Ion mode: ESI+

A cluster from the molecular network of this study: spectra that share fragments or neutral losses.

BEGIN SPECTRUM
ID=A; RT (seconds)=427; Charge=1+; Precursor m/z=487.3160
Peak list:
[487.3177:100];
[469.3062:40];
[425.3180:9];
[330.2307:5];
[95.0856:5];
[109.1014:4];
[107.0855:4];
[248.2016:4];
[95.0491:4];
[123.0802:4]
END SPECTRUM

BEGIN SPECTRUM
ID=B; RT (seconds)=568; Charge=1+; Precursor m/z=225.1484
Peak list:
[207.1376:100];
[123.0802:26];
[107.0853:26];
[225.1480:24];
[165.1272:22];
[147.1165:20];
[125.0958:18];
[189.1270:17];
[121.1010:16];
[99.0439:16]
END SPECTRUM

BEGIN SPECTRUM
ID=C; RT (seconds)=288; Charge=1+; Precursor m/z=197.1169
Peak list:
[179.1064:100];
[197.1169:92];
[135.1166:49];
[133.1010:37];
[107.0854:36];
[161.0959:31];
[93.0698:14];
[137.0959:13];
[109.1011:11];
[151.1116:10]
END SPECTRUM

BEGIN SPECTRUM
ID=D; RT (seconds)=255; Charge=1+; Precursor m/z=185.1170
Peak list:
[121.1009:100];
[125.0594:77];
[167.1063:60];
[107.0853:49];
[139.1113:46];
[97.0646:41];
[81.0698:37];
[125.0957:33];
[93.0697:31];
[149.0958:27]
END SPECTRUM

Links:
C - D: 11.9998 (+C)
B - C: 28.0315 (+C2H4)
A - C: 290.1991 (+C17H26N2O2)

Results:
C: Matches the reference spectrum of Loliolide. Formula C11H16O3, ion [M+H]+, structure CC1(C)CC(O)CC2(C)OC(=O)C=C12. Isomers are not excluded.
D: Likely formula C10H16O3 ([M+H]+, ion C10H17O3+).
B: Likely formula C13H20O3 ([M+H]+, ion C13H21O3+). (p = 0.94)
A: Composition C28H43N2O5+; not identified further.
